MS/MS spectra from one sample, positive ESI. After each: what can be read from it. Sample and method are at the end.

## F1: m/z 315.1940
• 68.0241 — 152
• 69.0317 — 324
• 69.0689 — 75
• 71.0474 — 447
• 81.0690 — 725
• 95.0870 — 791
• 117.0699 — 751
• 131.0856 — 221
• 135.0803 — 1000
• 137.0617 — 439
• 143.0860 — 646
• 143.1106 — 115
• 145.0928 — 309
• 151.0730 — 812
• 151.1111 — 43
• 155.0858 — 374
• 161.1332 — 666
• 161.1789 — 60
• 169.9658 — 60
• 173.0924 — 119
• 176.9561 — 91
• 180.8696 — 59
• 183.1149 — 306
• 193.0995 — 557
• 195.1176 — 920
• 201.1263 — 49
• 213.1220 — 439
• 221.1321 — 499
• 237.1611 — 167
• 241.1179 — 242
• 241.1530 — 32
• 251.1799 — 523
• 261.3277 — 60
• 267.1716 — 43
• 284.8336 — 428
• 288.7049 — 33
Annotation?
Composition C20H27O3+; not identified further. RT 1.3 min.
Fragment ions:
- 69.0689: C5H9+
- 81.0690: C6H9+
- 117.0699: C9H9+
- 131.0856: C10H11+
- 135.0803: C9H11O+
- 143.0860: C11H11+
- 151.1111: C10H15O+
- 155.0858: C12H11+
- 161.1332: C12H17+
- 195.1176: C15H15+
- 221.1321: C17H17+ (C3H10O3 lost)
- 251.1799: C19H23+ (CH2O2 + H2O lost)

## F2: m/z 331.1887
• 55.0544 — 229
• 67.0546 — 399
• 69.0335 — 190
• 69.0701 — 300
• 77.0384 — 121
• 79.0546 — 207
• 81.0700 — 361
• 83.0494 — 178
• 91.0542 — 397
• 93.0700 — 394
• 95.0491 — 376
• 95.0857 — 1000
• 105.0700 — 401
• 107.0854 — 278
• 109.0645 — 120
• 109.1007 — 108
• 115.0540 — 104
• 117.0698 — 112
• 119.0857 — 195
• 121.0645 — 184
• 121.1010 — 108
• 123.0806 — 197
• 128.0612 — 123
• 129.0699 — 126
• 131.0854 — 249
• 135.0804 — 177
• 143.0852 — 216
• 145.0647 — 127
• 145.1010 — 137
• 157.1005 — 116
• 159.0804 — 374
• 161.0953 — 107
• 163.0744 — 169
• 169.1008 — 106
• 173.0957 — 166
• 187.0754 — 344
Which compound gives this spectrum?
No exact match. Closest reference: 9-hydroxy-1,4a-dimethyl-7-propan-2-yl-2,3,4,9,10,10a-hexahydrophenanthrene-1-carboxylic acid, CC(C)c1ccc2c(c1)C(O)CC1C(C)(C(=O)O)CCCC21C ([M+H]+ 317.2111), shifted by +13.9793 (+O -H2). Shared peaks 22, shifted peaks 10. That gives C20H26O4 ([M+H]+). The scaffold is a hypothesis. RT 8.6 min.
Fragment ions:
- 55.0544: C4H7+
- 67.0546: C5H7+
- 69.0335: C4H5O+
- 69.0701: C5H9+
- 79.0546: C6H7+
- 81.0700: C6H9+
- 83.0494: C5H7O+
- 91.0542: C7H7+
- 93.0700: C7H9+
- 95.0491: C6H7O+
- 95.0857: C7H11+
- 105.0700: C8H9+
- 107.0854: C8H11+
- 109.0645: C7H9O+
- 109.1007: C8H13+
- 117.0698: C9H9+
- 119.0857: C9H11+
- 121.0645: C8H9O+
- 123.0806: C8H11O+
- 129.0699: C10H9+
- 131.0854: C10H11+
- 135.0804: C9H11O+
- 143.0852: C11H11+
- 145.0647: C10H9O+
- 145.1010: C11H13+
- 157.1005: C12H13+
- 159.0804: C11H11O+
- 161.0953: C11H13O+
- 169.1008: C13H13+
- 173.0957: C12H13O+
- 187.0754: C12H11O2+

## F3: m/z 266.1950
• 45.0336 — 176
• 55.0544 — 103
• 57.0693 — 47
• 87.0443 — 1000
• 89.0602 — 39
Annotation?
Likely formula C12H24O5 ([M+NH4]+, ion C12H28NO5+). RT 7.5 min.
Fragment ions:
- 45.0336: C2H5O+
- 55.0544: C4H7+
- 57.0693: C4H9+
- 87.0443: C4H7O2+

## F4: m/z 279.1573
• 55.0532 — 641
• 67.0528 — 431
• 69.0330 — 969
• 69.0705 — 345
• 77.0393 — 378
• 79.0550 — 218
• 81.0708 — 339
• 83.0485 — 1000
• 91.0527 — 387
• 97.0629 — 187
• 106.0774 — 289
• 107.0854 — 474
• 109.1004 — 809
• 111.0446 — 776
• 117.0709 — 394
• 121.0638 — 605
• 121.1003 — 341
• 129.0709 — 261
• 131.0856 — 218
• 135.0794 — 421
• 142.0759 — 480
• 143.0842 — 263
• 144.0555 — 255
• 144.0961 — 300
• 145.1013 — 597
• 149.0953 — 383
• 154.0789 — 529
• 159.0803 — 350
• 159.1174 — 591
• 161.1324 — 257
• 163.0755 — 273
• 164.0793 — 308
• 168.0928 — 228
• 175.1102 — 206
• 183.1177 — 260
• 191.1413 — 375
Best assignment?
Composition C16H23O4+; not identified further. RT 7.5 min.
Fragment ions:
- 69.0330: C4H5O+
- 69.0705: C5H9+
- 77.0393: C6H5+
- 79.0550: C6H7+
- 81.0708: C6H9+
- 83.0485: C5H7O+
- 106.0774: C8H10+•
- 107.0854: C8H11+
- 109.1004: C8H13+
- 111.0446: C6H7O2+
- 117.0709: C9H9+
- 129.0709: C10H9+
- 131.0856: C10H11+
- 145.1013: C11H13+
- 149.0953: C10H13O+
- 159.0803: C11H11O+
- 159.1174: C12H15+
- 161.1324: C12H17+
- 163.0755: C10H11O2+
- 168.0928: C13H12+•
- 183.1177: C14H15+ (C2H8O4 lost)

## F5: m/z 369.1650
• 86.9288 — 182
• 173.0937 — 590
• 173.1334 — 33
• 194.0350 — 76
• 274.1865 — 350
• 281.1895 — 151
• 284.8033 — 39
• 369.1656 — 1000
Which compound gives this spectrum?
Likely formula C20H26O5 ([M+Na]+, ion C20H26NaO5+). This ion alone may not settle the call. RT 6.3 min.
Fragment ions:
- 173.0937: C10H14NaO+
- 173.1334: C13H17+
- 369.1656: C20H26NaO5+ (precursor)

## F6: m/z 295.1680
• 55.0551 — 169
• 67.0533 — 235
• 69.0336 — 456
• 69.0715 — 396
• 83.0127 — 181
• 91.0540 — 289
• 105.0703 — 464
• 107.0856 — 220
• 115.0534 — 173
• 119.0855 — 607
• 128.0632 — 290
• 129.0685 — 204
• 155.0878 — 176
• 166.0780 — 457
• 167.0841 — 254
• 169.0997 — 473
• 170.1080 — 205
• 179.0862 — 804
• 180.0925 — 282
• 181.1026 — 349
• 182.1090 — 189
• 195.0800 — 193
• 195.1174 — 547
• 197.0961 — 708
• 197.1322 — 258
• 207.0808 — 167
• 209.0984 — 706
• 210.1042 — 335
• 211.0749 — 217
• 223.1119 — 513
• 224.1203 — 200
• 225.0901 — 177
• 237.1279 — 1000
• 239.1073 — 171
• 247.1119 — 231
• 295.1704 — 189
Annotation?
Composition C20H23O2+; not identified further. RT 8.8 min.
Fragment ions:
- 55.0551: C4H7+
- 67.0533: C5H7+
- 69.0336: C4H5O+
- 83.0127: C4H3O2+
- 91.0540: C7H7+
- 105.0703: C8H9+
- 107.0856: C8H11+
- 115.0534: C9H7+
- 119.0855: C9H11+
- 166.0780: C13H10+•
- 179.0862: C14H11+
- 180.0925: C14H12+•
- 182.1090: C14H14+•
- 195.0800: C14H11O+
- 195.1174: C15H15+
- 197.0961: C14H13O+ (C6H10O lost)
- 197.1322: C15H17+ (C5H6O2 lost)
- 207.0808: C15H11O+ (C5H12O lost)
- 211.0749: C14H11O2+ (C6H12 lost)
- 223.1119: C16H15O+ (C4H8O lost)
- 224.1203: C16H16O+•
- 225.0901: C15H13O2+ (C5H10 lost)
- 237.1279: C17H17O+ (C3H6O lost)
- 239.1073: C16H15O2+ (C4H8 lost)
- 247.1119: C18H15O+ (C2H8O lost)
- 295.1704: C20H23O2+ (precursor)

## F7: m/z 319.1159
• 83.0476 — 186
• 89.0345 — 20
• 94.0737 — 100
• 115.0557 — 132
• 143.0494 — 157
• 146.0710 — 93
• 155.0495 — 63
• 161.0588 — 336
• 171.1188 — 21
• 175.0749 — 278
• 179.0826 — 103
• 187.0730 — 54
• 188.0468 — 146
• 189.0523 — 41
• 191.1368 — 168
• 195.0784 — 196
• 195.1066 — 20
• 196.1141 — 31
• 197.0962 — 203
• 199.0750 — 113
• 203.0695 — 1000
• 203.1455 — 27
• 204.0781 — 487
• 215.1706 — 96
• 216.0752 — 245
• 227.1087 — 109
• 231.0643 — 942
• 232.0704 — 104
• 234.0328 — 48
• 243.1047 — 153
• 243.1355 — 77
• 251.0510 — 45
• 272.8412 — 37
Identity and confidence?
Composition C17H19O6+; not identified further. RT 6.0 min.
Fragment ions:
- 143.0494: C10H7O+
- 155.0495: C11H7O+
- 175.0749: C11H11O2+
- 188.0468: C11H8O3+•
- 197.0962: C14H13O+
- 199.0750: C13H11O2+
- 203.0695: C12H11O3+
- 204.0781: C12H12O3+•
- 231.0643: C13H11O4+ (C4H8O2 lost)

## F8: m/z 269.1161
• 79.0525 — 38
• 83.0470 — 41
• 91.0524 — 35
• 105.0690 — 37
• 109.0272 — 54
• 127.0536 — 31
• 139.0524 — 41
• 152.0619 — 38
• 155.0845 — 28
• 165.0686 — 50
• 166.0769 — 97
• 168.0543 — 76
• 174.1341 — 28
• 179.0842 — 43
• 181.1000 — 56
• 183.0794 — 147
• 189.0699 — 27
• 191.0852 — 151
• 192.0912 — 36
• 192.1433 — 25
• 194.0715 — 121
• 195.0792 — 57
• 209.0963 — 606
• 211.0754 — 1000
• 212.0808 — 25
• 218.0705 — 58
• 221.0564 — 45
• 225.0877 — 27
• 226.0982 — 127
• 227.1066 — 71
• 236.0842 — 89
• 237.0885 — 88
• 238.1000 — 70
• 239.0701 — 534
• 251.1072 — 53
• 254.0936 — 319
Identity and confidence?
Composition C17H17O3+; not identified further. RT 8.2 min.
Fragment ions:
- 191.0852: C15H11+ (C2H6O3 lost)
- 209.0963: C15H13O+ (C2H4O2 lost)
- 211.0754: C14H11O2+ (C3H6O lost)
- 226.0982: C15H14O2+•
- 227.1066: C15H15O2+ (C2H2O lost)
- 239.0701: C15H11O3+ (C2H6 lost)
- 251.1072: C17H15O2+ (H2O lost)
- 254.0936: C16H14O3+•

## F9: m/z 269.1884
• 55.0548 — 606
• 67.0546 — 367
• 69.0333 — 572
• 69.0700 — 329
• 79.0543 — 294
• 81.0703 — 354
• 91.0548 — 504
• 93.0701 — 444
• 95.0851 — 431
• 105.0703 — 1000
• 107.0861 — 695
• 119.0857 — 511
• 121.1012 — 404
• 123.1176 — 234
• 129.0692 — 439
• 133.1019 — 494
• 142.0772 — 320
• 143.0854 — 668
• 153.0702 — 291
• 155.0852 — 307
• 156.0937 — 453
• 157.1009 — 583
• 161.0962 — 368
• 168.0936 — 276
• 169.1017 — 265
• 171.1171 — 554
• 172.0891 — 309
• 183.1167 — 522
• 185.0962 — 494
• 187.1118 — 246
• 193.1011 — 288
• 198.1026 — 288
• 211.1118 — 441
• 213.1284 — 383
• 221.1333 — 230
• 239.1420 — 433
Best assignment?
Composition C19H25O+; not identified further. RT 8.9 min.
Fragment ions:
- 55.0548: C4H7+
- 67.0546: C5H7+
- 69.0333: C4H5O+
- 69.0700: C5H9+
- 79.0543: C6H7+
- 81.0703: C6H9+
- 91.0548: C7H7+
- 93.0701: C7H9+
- 95.0851: C7H11+
- 105.0703: C8H9+
- 107.0861: C8H11+
- 119.0857: C9H11+
- 123.1176: C9H15+
- 129.0692: C10H9+
- 133.1019: C10H13+
- 142.0772: C11H10+•
- 143.0854: C11H11+
- 153.0702: C12H9+
- 155.0852: C12H11+
- 156.0937: C12H12+•
- 157.1009: C12H13+
- 161.0962: C11H13O+
- 168.0936: C13H12+•
- 169.1017: C13H13+
- 171.1171: C13H15+ (C6H10O lost)
- 172.0891: C12H12O+•
- 183.1167: C14H15+ (C5H10O lost)
- 185.0962: C13H13O+ (C6H12 lost)
- 187.1118: C13H15O+ (C6H10 lost)
- 211.1118: C15H15O+ (C4H10 lost)
- 213.1284: C15H17O+ (C4H8 lost)
- 221.1333: C17H17+ (C2H8O lost)

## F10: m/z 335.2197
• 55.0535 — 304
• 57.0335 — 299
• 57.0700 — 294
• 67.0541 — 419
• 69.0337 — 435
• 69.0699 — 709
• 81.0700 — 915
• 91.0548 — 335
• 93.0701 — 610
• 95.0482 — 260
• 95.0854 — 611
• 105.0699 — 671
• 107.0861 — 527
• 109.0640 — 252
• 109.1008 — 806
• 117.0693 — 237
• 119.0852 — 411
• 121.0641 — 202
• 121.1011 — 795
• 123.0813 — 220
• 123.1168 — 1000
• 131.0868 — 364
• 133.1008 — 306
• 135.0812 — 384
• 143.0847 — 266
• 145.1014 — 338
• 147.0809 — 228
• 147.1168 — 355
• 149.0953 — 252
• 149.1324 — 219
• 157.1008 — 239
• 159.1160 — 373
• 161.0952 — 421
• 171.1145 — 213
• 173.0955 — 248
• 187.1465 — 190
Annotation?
Likely formula C20H30O4 ([M+H]+, ion C20H31O4+). Likely class: Prenol lipids. RT 9.2 min.
Fragment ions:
- 55.0535: C4H7+
- 57.0335: C3H5O+
- 57.0700: C4H9+
- 67.0541: C5H7+
- 69.0337: C4H5O+
- 69.0699: C5H9+
- 81.0700: C6H9+
- 91.0548: C7H7+
- 93.0701: C7H9+
- 95.0482: C6H7O+
- 95.0854: C7H11+
- 105.0699: C8H9+
- 107.0861: C8H11+
- 109.0640: C7H9O+
- 109.1008: C8H13+
- 117.0693: C9H9+
- 119.0852: C9H11+
- 121.0641: C8H9O+
- 123.0813: C8H11O+
- 123.1168: C9H15+
- 133.1008: C10H13+
- 135.0812: C9H11O+
- 143.0847: C11H11+
- 145.1014: C11H13+
- 147.0809: C10H11O+
- 147.1168: C11H15+
- 149.0953: C10H13O+
- 149.1324: C11H17+
- 157.1008: C12H13+
- 159.1160: C12H15+
- 161.0952: C11H13O+
- 173.0955: C12H13O+

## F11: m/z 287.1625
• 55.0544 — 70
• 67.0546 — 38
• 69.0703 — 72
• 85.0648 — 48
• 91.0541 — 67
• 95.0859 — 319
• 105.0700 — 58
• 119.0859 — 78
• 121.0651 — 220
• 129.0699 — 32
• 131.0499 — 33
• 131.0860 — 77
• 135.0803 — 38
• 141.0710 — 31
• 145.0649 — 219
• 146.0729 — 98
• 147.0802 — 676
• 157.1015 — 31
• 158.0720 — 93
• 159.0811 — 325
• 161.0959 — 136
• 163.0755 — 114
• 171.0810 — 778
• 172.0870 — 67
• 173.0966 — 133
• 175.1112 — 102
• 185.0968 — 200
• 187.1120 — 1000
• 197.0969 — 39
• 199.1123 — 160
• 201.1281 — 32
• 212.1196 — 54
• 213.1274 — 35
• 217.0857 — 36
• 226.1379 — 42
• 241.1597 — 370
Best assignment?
Composition C18H23O3+; not identified further. RT 9.0 min.
Fragment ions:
- 55.0544: C4H7+
- 69.0703: C5H9+
- 85.0648: C5H9O+
- 91.0541: C7H7+
- 95.0859: C7H11+
- 105.0700: C8H9+
- 119.0859: C9H11+
- 121.0651: C8H9O+
- 131.0860: C10H11+
- 145.0649: C10H9O+
- 147.0802: C10H11O+
- 159.0811: C11H11O+
- 161.0959: C11H13O+
- 163.0755: C10H11O2+
- 171.0810: C12H11O+
- 173.0966: C12H13O+
- 175.1112: C12H15O+
- 185.0968: C13H13O+
- 187.1120: C13H15O+
- 199.1123: C14H15O+ (C4H8O2 lost)
- 241.1597: C17H21O+ (CH2O2 lost)

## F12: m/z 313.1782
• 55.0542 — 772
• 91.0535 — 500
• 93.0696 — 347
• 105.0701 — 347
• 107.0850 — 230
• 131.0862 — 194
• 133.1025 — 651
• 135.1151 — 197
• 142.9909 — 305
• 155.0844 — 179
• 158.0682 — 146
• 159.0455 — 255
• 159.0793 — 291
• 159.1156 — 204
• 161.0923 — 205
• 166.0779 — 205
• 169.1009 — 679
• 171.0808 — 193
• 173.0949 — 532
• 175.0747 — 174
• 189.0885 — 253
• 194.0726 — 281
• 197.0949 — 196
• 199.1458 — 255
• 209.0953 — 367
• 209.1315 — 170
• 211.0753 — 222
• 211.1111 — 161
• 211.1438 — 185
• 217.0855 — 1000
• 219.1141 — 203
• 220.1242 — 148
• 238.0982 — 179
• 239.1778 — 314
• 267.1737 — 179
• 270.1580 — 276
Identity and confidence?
Composition C20H25O3+; not identified further. RT 7.6 min.
Fragment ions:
- 55.0542: C4H7+
- 91.0535: C7H7+
- 93.0696: C7H9+
- 105.0701: C8H9+
- 107.0850: C8H11+
- 131.0862: C10H11+
- 166.0779: C13H10+•
- 169.1009: C13H13+
- 171.0808: C12H11O+
- 175.0747: C11H11O2+
- 194.0726: C14H10O+•
- 209.0953: C15H13O+
- 211.0753: C14H11O2+
- 211.1111: C15H15O+
- 217.0855: C13H13O3+ (C7H12 lost)
- 220.1242: C17H16+•
- 238.0982: C16H14O2+•
- 267.1737: C19H23O+ (CH2O2 lost)
Candidates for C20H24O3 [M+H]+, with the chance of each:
- 0.24 trenbolone acetate, CC(=O)OC1CCC2C3CCC4=CC(=O)CCC4=C3C=CC12C
- 0.76 other

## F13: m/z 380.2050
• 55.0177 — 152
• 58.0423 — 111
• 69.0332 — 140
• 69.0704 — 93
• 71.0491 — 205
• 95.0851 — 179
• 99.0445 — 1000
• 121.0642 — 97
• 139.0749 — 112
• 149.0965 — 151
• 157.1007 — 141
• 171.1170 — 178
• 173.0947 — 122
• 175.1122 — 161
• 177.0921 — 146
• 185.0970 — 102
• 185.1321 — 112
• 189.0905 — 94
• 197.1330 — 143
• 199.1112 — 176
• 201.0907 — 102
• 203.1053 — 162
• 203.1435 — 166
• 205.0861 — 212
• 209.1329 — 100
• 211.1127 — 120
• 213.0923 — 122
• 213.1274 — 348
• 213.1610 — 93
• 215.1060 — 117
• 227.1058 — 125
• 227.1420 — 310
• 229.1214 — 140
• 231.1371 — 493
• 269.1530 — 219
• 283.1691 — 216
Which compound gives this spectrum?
Likely formula C20H26O6 ([M+NH4]+, ion C20H30NO6+). RT 7.2 min.
Fragment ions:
- 55.0177: C3H3O+
- 69.0332: C4H5O+
- 69.0704: C5H9+
- 71.0491: C4H7O+
- 95.0851: C7H11+
- 99.0445: C5H7O2+
- 121.0642: C8H9O+
- 139.0749: C8H11O2+
- 149.0965: C10H13O+
- 157.1007: C12H13+
- 171.1170: C13H15+
- 175.1122: C12H15O+
- 185.0970: C13H13O+
- 185.1321: C14H17+
- 189.0905: C12H13O2+
- 197.1330: C15H17+
- 199.1112: C14H15O+
- 201.0907: C13H13O2+
- 203.1435: C14H19O+
- 205.0861: C12H13O3+
- 213.1274: C15H17O+
- 215.1060: C14H15O2+
- 229.1214: C15H17O2+
- 231.1371: C15H19O2+
- 269.1530: C18H21O2+
- 283.1691: C19H23O2+ (CH7NO4 lost)
Candidates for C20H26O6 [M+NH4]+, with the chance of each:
- 0.41 Eupatoriopicrine, C=C1C(=O)OC2C=C(C)CCC=C(C)CC(OC(=O)C(=CCO)CO)C12
- 0.59 other

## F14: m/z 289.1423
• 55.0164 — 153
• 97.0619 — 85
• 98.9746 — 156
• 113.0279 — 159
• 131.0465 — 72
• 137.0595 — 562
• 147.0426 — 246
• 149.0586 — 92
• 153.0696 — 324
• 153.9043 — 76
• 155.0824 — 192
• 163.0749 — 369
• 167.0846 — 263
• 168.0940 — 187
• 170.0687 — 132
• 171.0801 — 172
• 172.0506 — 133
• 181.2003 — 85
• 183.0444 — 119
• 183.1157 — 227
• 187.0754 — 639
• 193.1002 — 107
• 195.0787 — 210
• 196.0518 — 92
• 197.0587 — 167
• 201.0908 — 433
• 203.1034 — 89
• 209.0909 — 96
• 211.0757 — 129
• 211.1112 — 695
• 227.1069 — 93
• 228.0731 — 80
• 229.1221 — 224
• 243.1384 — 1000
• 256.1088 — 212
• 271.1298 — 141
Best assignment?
Likely formula C17H20O4 ([M+H]+, ion C17H21O4+). RT 7.6 min.
Fragment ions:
- 137.0595: C8H9O2+
- 153.0696: C12H9+
- 163.0749: C10H11O2+
- 168.0940: C13H12+•
- 171.0801: C12H11O+
- 187.0754: C12H11O2+
- 201.0908: C13H13O2+ (C4H8O2 lost)
- 211.0757: C14H11O2+ (C3H10O2 lost)
- 211.1112: C15H15O+ (C2H6O3 lost)
- 227.1069: C15H15O2+ (C2H6O2 lost)
- 229.1221: C15H17O2+ (C2H4O2 lost)
- 243.1384: C16H19O2+ (CH2O2 lost)
- 256.1088: C16H16O3+•

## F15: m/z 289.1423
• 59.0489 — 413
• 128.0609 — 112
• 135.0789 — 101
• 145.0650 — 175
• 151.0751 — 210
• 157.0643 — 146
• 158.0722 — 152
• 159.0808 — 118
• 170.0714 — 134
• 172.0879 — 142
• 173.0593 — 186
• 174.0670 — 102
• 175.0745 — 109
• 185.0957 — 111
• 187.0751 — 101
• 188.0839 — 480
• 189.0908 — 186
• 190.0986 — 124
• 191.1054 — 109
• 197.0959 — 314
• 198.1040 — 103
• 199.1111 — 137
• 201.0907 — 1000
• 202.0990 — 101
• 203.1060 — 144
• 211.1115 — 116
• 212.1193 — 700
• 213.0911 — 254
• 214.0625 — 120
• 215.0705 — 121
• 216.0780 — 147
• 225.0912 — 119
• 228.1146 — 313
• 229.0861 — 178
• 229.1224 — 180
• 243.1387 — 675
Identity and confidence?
Composition C17H21O4+; not identified further. RT 8.8 min.
Fragment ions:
- 59.0489: C3H7O+
- 145.0650: C10H9O+
- 151.0751: C9H11O2+
- 157.0643: C11H9O+
- 158.0722: C11H10O+•
- 159.0808: C11H11O+
- 172.0879: C12H12O+•
- 173.0593: C11H9O2+
- 174.0670: C11H10O2+•
- 175.0745: C11H11O2+
- 185.0957: C13H13O+
- 187.0751: C12H11O2+
- 188.0839: C12H12O2+•
- 189.0908: C12H13O2+
- 190.0986: C12H14O2+•
- 197.0959: C14H13O+ (C3H8O3 lost)
- 198.1040: C14H14O+•
- 199.1111: C14H15O+ (C3H6O3 lost)
- 201.0907: C13H13O2+ (C4H8O2 lost)
- 202.0990: C13H14O2+•
- 203.1060: C13H15O2+ (C4H6O2 lost)
- 211.1115: C15H15O+ (C2H6O3 lost)
- 212.1193: C15H16O+•
- 213.0911: C14H13O2+ (C3H8O2 lost)
- 214.0625: C13H10O3+•
- 215.0705: C13H11O3+ (C4H10O lost)
- 216.0780: C13H12O3+•
- 225.0912: C15H13O2+ (C2H8O2 lost)
- 228.1146: C15H16O2+•
- 229.0861: C14H13O3+ (C3H8O lost)
- 229.1224: C15H17O2+ (C2H4O2 lost)
- 243.1387: C16H19O2+ (CH2O2 lost)

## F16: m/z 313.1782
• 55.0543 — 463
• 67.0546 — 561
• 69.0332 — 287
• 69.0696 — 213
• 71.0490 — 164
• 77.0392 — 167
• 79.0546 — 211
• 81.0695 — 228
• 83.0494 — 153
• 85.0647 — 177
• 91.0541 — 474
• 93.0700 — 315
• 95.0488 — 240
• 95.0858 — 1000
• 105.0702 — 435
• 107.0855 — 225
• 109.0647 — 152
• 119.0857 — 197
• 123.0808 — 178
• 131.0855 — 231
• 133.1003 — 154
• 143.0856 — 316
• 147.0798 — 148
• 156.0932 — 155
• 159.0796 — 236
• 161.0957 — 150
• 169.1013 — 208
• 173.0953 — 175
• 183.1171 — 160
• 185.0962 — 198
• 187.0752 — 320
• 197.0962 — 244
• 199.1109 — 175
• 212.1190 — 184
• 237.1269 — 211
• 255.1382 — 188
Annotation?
Composition C20H25O3+; not identified further. RT 8.5 min.
Fragment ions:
- 55.0543: C4H7+
- 67.0546: C5H7+
- 69.0332: C4H5O+
- 69.0696: C5H9+
- 71.0490: C4H7O+
- 77.0392: C6H5+
- 79.0546: C6H7+
- 81.0695: C6H9+
- 83.0494: C5H7O+
- 85.0647: C5H9O+
- 91.0541: C7H7+
- 93.0700: C7H9+
- 95.0488: C6H7O+
- 95.0858: C7H11+
- 105.0702: C8H9+
- 107.0855: C8H11+
- 109.0647: C7H9O+
- 119.0857: C9H11+
- 123.0808: C8H11O+
- 131.0855: C10H11+
- 133.1003: C10H13+
- 143.0856: C11H11+
- 147.0798: C10H11O+
- 156.0932: C12H12+•
- 159.0796: C11H11O+
- 161.0957: C11H13O+
- 169.1013: C13H13+
- 173.0953: C12H13O+
- 183.1171: C14H15+
- 185.0962: C13H13O+
- 187.0752: C12H11O2+
- 197.0962: C14H13O+
- 199.1109: C14H15O+
- 212.1190: C15H16O+•
- 237.1269: C17H17O+ (C3H8O2 lost)
- 255.1382: C17H19O2+ (C3H6O lost)

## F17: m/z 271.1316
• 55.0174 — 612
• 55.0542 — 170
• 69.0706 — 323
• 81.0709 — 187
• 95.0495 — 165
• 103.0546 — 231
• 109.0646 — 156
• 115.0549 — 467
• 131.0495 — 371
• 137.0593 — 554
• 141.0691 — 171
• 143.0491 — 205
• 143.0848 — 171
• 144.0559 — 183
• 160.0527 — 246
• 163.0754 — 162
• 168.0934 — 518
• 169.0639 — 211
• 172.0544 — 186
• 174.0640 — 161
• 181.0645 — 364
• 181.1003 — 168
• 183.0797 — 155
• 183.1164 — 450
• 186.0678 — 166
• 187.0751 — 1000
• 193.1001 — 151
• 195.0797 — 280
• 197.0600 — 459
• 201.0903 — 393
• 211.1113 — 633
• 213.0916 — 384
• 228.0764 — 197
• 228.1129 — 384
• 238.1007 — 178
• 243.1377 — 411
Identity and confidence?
Composition C17H19O3+; not identified further. RT 7.4 min.
Fragment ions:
- 55.0174: C3H3O+
- 55.0542: C4H7+
- 69.0706: C5H9+
- 95.0495: C6H7O+
- 103.0546: C8H7+
- 109.0646: C7H9O+
- 115.0549: C9H7+
- 131.0495: C9H7O+
- 137.0593: C8H9O2+
- 141.0691: C11H9+
- 143.0491: C10H7O+
- 143.0848: C11H11+
- 160.0527: C10H8O2+•
- 163.0754: C10H11O2+
- 168.0934: C13H12+•
- 169.0639: C12H9O+
- 181.0645: C13H9O+ (C4H10O2 lost)
- 183.0797: C13H11O+ (C4H8O2 lost)
- 183.1164: C14H15+ (C3H4O3 lost)
- 186.0678: C12H10O2+•
- 187.0751: C12H11O2+ (C5H8O lost)
- 195.0797: C14H11O+ (C3H8O2 lost)
- 197.0600: C13H9O2+ (C4H10O lost)
- 201.0903: C13H13O2+ (C4H6O lost)
- 211.1113: C15H15O+ (C2H4O2 lost)
- 213.0916: C14H13O2+ (C3H6O lost)
- 243.1377: C16H19O2+ (CO lost)

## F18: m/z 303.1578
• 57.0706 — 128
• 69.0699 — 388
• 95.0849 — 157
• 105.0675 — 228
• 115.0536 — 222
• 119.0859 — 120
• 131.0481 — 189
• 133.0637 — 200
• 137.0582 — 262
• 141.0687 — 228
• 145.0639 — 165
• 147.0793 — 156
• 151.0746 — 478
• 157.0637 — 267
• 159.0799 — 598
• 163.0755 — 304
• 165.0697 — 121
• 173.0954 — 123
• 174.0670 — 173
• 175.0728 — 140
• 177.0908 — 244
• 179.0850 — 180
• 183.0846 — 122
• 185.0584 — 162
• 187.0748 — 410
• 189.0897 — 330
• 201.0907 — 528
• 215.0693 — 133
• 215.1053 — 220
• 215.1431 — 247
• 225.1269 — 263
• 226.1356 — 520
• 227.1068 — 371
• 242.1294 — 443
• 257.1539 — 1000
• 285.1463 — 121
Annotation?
Likely formula C18H22O4 ([M+H]+, ion C18H23O4+). RT 8.0 min.
Fragment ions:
- 57.0706: C4H9+
- 69.0699: C5H9+
- 95.0849: C7H11+
- 115.0536: C9H7+
- 119.0859: C9H11+
- 145.0639: C10H9O+
- 151.0746: C9H11O2+
- 159.0799: C11H11O+
- 163.0755: C10H11O2+
- 165.0697: C13H9+
- 173.0954: C12H13O+
- 174.0670: C11H10O2+•
- 177.0908: C11H13O2+
- 187.0748: C12H11O2+
- 201.0907: C13H13O2+
- 215.1431: C15H19O+ (C3H4O3 lost)
- 225.1269: C16H17O+ (C2H6O3 lost)
- 226.1356: C16H18O+•
- 227.1068: C15H15O2+ (C3H8O2 lost)
- 242.1294: C16H18O2+•
- 257.1539: C17H21O2+ (CH2O2 lost)

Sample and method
Source: Sandwithia guyanensis
Acquired on: 6520 Quadrupole Time-of-Flight LC/MS
Preparation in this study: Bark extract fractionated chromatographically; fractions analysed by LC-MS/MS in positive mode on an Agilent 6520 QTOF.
Run details: material: bark; fraction: F5
Title: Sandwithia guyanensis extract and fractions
